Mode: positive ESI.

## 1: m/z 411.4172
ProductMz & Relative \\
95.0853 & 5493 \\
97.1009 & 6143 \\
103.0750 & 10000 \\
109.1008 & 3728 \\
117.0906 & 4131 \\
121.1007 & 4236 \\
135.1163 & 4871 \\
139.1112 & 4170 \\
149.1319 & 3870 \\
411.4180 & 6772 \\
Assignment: Composition C27H55O2+; not identified further. Eluted at 3753 s.
Fragment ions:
- 95.0853: C7H11+
- 97.1009: C7H13+
- 103.0750: C5H11O2+
- 109.1008: C8H13+
- 117.0906: C6H13O2+
- 121.1007: C9H13+
- 135.1163: C10H15+
- 139.1112: C9H15O+
- 149.1319: C11H17+
- 411.4180: C27H55O2+ precursor

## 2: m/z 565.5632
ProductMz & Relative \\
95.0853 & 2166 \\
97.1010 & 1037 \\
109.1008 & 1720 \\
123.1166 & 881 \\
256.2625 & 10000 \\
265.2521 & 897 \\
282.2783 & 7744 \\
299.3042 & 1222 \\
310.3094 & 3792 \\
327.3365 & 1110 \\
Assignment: C36H73N2O2+; most likely C36H72N2O2 as [M+H]+. No structure assigned. Class: Fatty Acyls. Eluted at 3745 s.
Candidates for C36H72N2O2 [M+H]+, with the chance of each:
- CCCCCCCCCCCCCCCCCC(=O)NC(C)NC(=O)CCCCCCCCCCCCCCC (in silico) 0.17
- N-[1-(hexadecanoylamino)butyl]hexadecanamide, CCCCCCCCCCCCCCCC(=O)NC(CCC)NC(=O)CCCCCCCCCCCCCCC 0.05
- something else 0.78
Fragment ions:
- 95.0853: C7H11+
- 97.1010: C7H13+
- 109.1008: C8H13+
- 123.1166: C9H15+
- 256.2625: C16H34NO+
- 265.2521: C18H33O+
- 282.2783: C18H36NO+
- 299.3042: C18H39N2O+
- 310.3094: C20H40NO+
- 327.3365: C20H43N2O+

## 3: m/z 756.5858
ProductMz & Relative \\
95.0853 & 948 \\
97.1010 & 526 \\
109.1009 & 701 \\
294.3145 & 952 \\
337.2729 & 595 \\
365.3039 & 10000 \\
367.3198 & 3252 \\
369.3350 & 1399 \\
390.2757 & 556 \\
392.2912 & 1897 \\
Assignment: C43H83NO7P+; most likely C43H82NO7P as [M+H]+. No structure assigned. Eluted at 3653 s.
Fragment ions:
- 95.0853: C7H11+
- 97.1010: C7H13+
- 109.1009: C8H13+
- 294.3145: C20H40N+
- 337.2729: C21H37O3+
- 365.3039: C23H41O3+
- 367.3198: C23H43O3+
- 369.3350: C23H45O3+
- 390.2757: C20H41NO4P+
- 392.2912: C20H43NO4P+

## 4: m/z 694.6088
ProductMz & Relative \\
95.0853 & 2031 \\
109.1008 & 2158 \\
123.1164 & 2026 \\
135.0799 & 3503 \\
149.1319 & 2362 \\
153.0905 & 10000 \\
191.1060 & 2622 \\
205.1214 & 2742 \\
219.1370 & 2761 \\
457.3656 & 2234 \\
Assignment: C46H80NO3+; most likely C46H76O3 as [M+NH4]+. No structure assigned. Eluted at 4211 s.
Candidates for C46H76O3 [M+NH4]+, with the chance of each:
- CCCCCCCCCCCCCCCCCC(=O)Oc1cc2c(c(C)c1C)OC(C)(CCC=C(C)CCC=C(C)CCC=C(C)C)CC2 (in silico) 0.11
- something else 0.89
Fragment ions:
- 95.0853: C7H11+
- 109.1008: C8H13+
- 123.1164: C9H15+
- 135.0799: C9H11O+
- 149.1319: C11H17+
- 153.0905: C9H13O2+
- 191.1060: C12H15O2+
- 205.1214: C13H17O2+
- 219.1370: C14H19O2+
- 457.3656: C30H49O3+

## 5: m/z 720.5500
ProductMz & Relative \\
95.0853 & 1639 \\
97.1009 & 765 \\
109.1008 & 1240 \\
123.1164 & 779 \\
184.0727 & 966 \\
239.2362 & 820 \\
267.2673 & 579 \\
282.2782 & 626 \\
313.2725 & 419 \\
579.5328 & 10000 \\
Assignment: Composition C39H79NO8P+; not identified further. Class: Glycerophospholipids. Eluted at 3469 s.
Fragment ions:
- 95.0853: C7H11+
- 97.1009: C7H13+
- 109.1008: C8H13+
- 123.1164: C9H15+
- 184.0727: C5H15NO4P+
- 239.2362: C16H31O+
- 267.2673: C18H35O+
- 282.2782: C18H36NO+
- 313.2725: C19H37O3+
- 579.5328: C37H71O4+

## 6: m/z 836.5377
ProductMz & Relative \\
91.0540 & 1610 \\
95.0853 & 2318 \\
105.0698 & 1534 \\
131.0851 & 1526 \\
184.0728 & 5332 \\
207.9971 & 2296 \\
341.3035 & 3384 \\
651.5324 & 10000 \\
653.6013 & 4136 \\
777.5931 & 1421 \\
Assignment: C46H79NO10P+; most likely C46H78NO10P as [M+H]+. No structure assigned. Class: Glycerophospholipids. Eluted at 3635 s.
Fragment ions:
- 91.0540: C7H7+
- 95.0853: C7H11+
- 105.0698: C8H9+
- 131.0851: C10H11+
- 184.0728: C5H15NO4P+
- 341.3035: C21H41O3+

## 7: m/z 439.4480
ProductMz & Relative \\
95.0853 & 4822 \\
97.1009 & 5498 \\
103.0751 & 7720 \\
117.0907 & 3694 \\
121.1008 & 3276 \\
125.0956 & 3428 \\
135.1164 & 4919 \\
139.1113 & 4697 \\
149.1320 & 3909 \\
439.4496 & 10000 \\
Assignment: C29H59O2+; most likely C29H58O2 as [M+H]+. No structure assigned. Class: Fatty Acyls. Eluted at 3894 s.
Candidates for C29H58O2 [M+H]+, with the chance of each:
- Methyl octacosanoate, CCCCCCCCCCCCCCCCCCCCCCCCCCCC(=O)OC 0.24
- ethyl heptacosanoate, CCCCCCCCCCCCCCCCCCCCCCCCCCC(=O)OCC 0.04
- pentyl tetracosanoate, CCCCCCCCCCCCCCCCCCCCCCCC(=O)OCCCCC 0.04
- something else 0.68
Fragment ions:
- 95.0853: C7H11+
- 97.1009: C7H13+
- 103.0751: C5H11O2+
- 117.0907: C6H13O2+
- 121.1008: C9H13+
- 125.0956: C8H13O+
- 135.1164: C10H15+
- 139.1113: C9H15O+
- 149.1320: C11H17+
- 439.4496: C29H59O2+ precursor

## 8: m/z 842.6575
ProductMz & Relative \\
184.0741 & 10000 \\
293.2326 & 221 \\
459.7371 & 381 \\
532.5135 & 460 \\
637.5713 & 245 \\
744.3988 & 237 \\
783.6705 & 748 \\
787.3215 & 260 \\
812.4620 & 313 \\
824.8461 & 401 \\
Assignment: [M+H]+ of PC 40:2, C48H92NO8P (rule-based lipid annotation). Eluted at 3605 s.

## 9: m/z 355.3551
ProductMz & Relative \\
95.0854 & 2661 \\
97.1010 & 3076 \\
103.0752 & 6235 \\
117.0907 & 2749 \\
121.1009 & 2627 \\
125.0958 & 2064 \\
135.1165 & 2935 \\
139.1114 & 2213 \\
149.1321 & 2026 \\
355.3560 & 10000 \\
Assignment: Composition C23H47O2+; not identified further. Class: Fatty Acyls. Eluted at 3362 s.
Fragment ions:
- 95.0854: C7H11+
- 97.1010: C7H13+
- 103.0752: C5H11O2+
- 117.0907: C6H13O2+
- 121.1009: C9H13+
- 125.0958: C8H13O+
- 135.1165: C10H15+
- 139.1114: C9H15O+
- 149.1321: C11H17+
- 355.3560: C23H47O2+ precursor

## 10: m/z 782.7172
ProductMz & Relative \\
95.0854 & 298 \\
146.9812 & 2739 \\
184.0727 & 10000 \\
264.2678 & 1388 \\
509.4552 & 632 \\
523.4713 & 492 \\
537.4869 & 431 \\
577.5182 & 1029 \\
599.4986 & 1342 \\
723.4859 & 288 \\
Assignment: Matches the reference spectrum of TG 45:0: C48H92O6, ion [M+NH4]+. Only the total of carbons and double bonds is known. Eluted at 4201 s.
Fragment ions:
- 95.0854: C7H11+
- 184.0727: C9H12O4+•
- 509.4552: C32H61O4+
- 523.4713: C33H63O4+
- 537.4869: C34H65O4+

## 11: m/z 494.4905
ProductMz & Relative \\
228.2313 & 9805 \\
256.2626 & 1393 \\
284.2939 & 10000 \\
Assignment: Composition C32H64NO2+; not identified further. Eluted at 3730 s.
Candidates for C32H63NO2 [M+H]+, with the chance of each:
- CCCCCCCCCCCCCCCCCC(=O)NC(=O)CCCCCCCCCCCCC (in silico) 0.07
- CCCCCCCCCCCCCC=CC(O)C(C)NC(=O)CCCCCCCCCCCCC (in silico) 0.06
- something else 0.87
Fragment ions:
- 228.2313: C14H30NO+
- 256.2626: C16H34NO+
- 284.2939: C18H38NO+

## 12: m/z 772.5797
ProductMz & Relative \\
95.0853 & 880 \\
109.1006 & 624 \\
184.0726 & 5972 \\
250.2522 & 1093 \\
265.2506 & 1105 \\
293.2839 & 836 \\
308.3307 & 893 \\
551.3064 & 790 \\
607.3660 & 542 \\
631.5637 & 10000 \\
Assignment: Composition C43H83NO8P+; not identified further. Class: Glycerophospholipids. Eluted at 3510 s.
Fragment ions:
- 95.0853: C7H11+
- 109.1006: C8H13+
- 184.0726: C5H15NO4P+
- 250.2522: C17H32N+
- 265.2506: C18H33O+
- 293.2839: C20H37O+
- 308.3307: C21H42N+
- 631.5637: C41H75O4+

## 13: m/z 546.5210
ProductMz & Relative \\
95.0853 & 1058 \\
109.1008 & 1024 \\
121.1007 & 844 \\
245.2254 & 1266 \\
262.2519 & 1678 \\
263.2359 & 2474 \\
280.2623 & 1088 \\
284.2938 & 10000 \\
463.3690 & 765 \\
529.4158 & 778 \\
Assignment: C36H68NO2+; most likely C36H67NO2 as [M+H]+. No structure assigned. Eluted at 3786 s.
Candidates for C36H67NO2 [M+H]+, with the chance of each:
- CCCCCC=CCC=CCCCCCCCC(=O)NC(=O)CCCCCCCCCCCCCCCCC (in silico) 0.16
- something else 0.84
Fragment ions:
- 95.0853: C7H11+
- 109.1008: C8H13+
- 121.1007: C9H13+
- 245.2254: C18H29+
- 262.2519: C18H32N+
- 263.2359: C18H31O+
- 280.2623: C18H34NO+
- 284.2938: C18H38NO+

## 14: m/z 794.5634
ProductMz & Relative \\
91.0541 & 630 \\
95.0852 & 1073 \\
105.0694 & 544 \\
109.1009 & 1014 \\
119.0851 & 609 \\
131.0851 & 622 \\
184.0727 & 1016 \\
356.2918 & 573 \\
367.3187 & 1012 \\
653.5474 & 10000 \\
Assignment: Composition C45H81NO8P+; not identified further. Eluted at 3388 s.
Fragment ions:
- 91.0541: C7H7+
- 95.0852: C7H11+
- 105.0694: C8H9+
- 109.1009: C8H13+
- 119.0851: C9H11+
- 131.0851: C10H11+
- 184.0727: C5H15NO4P+
- 367.3187: C23H43O3+
- 653.5474: C43H73O4+

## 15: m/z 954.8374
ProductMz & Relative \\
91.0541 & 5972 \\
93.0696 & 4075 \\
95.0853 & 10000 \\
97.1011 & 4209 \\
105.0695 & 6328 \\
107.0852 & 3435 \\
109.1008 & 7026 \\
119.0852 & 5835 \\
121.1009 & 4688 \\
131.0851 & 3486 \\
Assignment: Tentative composition C61H112NO6+. Eluted at 4318 s.
Fragment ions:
- 91.0541: C7H7+
- 93.0696: C7H9+
- 95.0853: C7H11+
- 97.1011: C7H13+
- 105.0695: C8H9+
- 107.0852: C8H11+
- 109.1008: C8H13+
- 119.0852: C9H11+
- 121.1009: C9H13+
- 131.0851: C10H11+

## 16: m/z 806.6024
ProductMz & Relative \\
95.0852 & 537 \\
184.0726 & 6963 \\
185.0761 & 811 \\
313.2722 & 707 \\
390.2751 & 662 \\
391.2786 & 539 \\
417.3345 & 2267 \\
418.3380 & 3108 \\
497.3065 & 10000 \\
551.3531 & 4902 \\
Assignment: The ion is best explained as C47H85NO7P+. Eluted at 3554 s.
Fragment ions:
- 95.0852: C7H11+
- 184.0726: C5H15NO4P+
- 313.2722: C19H37O3+
- 390.2751: C20H41NO4P+
- 417.3345: C27H45O3+

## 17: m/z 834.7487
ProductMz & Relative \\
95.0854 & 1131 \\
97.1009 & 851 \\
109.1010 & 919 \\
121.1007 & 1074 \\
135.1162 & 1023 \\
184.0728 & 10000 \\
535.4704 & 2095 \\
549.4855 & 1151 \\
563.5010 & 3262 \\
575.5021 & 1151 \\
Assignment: TG 49:2, C52H96O6, [M+NH4]+ (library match). Sum composition; the individual chains are not resolved. Eluted at 4217 s.
Fragment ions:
- 95.0854: C7H11+
- 97.1009: C7H13+
- 109.1010: C8H13+
- 121.1007: C9H13+
- 135.1162: C10H15+
- 184.0728: C9H12O4+•
- 535.4704: C34H63O4+
- 549.4855: C35H65O4+
- 563.5010: C36H67O4+
- 575.5021: C37H67O4+

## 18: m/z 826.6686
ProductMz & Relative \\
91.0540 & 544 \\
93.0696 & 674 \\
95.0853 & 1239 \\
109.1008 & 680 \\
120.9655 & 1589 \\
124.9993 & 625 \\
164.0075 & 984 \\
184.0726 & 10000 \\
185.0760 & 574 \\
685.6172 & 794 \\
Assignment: [M+H]+ of PC O-40:3, C48H92NO7P (rule-based lipid annotation). Eluted at 3605 s.
Fragment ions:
- 91.0540: C7H7+
- 93.0696: C7H9+
- 95.0853: C7H11+
- 109.1008: C8H13+
- 124.9993: C2H6O4P+
- 184.0726: C5H15NO4P+

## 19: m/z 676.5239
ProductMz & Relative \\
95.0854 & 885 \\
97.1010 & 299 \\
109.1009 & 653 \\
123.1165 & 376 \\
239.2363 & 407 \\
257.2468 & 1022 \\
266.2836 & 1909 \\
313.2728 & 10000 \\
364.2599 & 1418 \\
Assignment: C37H75NO7P+; most likely C37H74NO7P as [M+H]+. No structure assigned. Eluted at 3406 s.
Fragment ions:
- 95.0854: C7H11+
- 109.1009: C8H13+
- 239.2363: C16H31O+
- 257.2468: C16H33O2+
- 266.2836: C18H36N+
- 313.2728: C19H37O3+
- 364.2599: C18H39NO4P+

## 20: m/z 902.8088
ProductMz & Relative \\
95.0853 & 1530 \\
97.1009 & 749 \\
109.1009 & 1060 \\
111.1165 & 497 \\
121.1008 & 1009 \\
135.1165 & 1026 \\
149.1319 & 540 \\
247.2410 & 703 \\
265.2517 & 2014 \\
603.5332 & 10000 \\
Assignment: [M+NH4]+ of TG 54:3, C57H104O6 (rule-based lipid annotation). Eluted at 4290 s.
Fragment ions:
- 95.0853: C7H11+
- 97.1009: C7H13+
- 109.1009: C8H13+
- 111.1165: C8H15+
- 121.1008: C9H13+
- 135.1165: C10H15+
- 149.1319: C11H17+
- 247.2410: C18H31+
- 265.2517: C18H33O+
- 603.5332: C39H71O4+

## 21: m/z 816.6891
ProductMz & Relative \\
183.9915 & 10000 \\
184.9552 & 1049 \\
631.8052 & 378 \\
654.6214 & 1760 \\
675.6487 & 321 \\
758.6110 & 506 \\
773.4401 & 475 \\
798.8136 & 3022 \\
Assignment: Not annotated. Eluted at 3753 s.

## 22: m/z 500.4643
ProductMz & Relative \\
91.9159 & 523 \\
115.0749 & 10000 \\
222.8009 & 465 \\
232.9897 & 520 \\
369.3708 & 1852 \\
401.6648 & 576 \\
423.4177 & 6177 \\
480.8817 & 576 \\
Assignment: Composition C30H62NO4+; not identified further. Eluted at 3627 s.
Fragment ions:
- 115.0749: C6H11O2+
- 369.3708: C24H49O2+
- 423.4177: C28H55O2+ (C2H7NO2 lost)

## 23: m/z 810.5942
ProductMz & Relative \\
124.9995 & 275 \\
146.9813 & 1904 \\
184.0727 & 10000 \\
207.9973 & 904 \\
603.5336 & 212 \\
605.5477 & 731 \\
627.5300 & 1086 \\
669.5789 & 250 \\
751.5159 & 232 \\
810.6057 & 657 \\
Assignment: Composition C44H86NNaO8P+; not identified further. Eluted at 3556 s.
Fragment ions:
- 146.9813: C2H5NaO4P+
- 207.9973: C3H8NNaO6P+
- 810.6057: C44H86NNaO8P+ precursor

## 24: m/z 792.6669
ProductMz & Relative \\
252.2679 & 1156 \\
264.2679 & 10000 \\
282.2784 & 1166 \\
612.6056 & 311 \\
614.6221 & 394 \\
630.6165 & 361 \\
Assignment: C48H90NO7+; most likely C48H91NO8 as [M+H-H2O]+. No structure assigned. Eluted at 3656 s.
Fragment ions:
- 252.2679: C17H34N+
- 264.2679: C18H34N+
- 282.2784: C18H36NO+

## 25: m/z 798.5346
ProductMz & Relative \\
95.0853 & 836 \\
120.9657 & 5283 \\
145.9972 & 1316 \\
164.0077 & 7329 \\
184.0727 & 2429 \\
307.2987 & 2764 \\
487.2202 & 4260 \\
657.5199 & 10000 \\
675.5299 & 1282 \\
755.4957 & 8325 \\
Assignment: Composition C45H78NNaO7P+; not identified further. Eluted at 3429 s.
Fragment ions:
- 95.0853: C7H11+
- 145.9972: C2H6NNaO3P+
- 164.0077: C2H8NNaO4P+
- 307.2987: C21H39O+
- 487.2202: C25H37NaO6P+
- 755.4957: C43H73NaO7P+ (C2H5N lost)

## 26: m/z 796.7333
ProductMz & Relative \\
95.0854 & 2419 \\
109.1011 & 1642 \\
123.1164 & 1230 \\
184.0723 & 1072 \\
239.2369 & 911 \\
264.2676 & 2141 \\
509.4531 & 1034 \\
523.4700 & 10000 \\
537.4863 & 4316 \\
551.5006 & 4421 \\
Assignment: Composition C49H98NO6+; not identified further. Eluted at 4230 s.
Fragment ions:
- 95.0854: C7H11+
- 109.1011: C8H13+
- 123.1164: C9H15+
- 184.0723: C9H12O4+•
- 239.2369: C16H31O+
- 264.2676: C18H34N+
- 509.4531: C32H61O4+
- 523.4700: C33H63O4+
- 537.4863: C34H65O4+
- 551.5006: C35H67O4+

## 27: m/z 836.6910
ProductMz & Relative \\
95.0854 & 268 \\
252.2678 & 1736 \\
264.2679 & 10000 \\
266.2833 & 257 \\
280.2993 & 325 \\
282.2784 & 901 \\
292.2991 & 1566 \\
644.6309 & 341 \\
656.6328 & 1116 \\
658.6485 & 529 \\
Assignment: hexosylceramide; HexCer 18:1;O2/26:2; C50H93NO8; [M+H]+. Eluted at 3760 s.
Fragment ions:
- 252.2678: C17H34N+
- 264.2679: C18H34N+
- 282.2784: C18H36NO+
- 292.2991: C20H38N+
- 656.6328: C44H82NO2+
- 658.6485: C44H84NO2+

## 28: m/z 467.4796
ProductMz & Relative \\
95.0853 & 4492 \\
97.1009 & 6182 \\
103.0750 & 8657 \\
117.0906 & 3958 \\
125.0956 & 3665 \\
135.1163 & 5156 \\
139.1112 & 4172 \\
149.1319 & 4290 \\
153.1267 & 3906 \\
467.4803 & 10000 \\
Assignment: C31H63O2+; most likely C31H62O2 as [M+H]+. No structure assigned. Eluted at 4010 s.
Candidates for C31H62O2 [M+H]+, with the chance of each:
- Methyl triacontanoate, CCCCCCCCCCCCCCCCCCCCCCCCCCCCCC(=O)OC 0.12
- something else 0.88
Fragment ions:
- 95.0853: C7H11+
- 97.1009: C7H13+
- 103.0750: C5H11O2+
- 117.0906: C6H13O2+
- 125.0956: C8H13O+
- 135.1163: C10H15+
- 139.1112: C9H15O+
- 149.1319: C11H17+
- 153.1267: C10H17O+
- 467.4803: C31H63O2+ precursor

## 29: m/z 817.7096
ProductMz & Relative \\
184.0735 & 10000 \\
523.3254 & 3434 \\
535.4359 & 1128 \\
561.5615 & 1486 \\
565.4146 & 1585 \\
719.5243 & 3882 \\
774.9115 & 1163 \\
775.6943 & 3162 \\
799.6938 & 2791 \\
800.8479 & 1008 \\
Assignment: sphingomyelin; SM 42:0;O2; C47H97N2O6P; [M+H]+. Eluted at 3820 s.
Fragment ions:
- 184.0735: C5H15NO4P+
- 775.6943: C46H96O6P+ (CH2N2 lost)

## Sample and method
Source: Mus musculus
Instrument: LTQ Orbitrap Velos
Preparation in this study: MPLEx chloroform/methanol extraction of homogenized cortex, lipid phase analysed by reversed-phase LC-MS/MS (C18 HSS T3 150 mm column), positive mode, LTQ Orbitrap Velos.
This injection: extract: MPLEx chloroform/methanol, lipid phase; strain: C57BL/6J; time: 4 days; treatment: mock (PBS); material: brain cortex; method: LC-MS/MS lipidomics, positive mode, C18 150 mm
Study: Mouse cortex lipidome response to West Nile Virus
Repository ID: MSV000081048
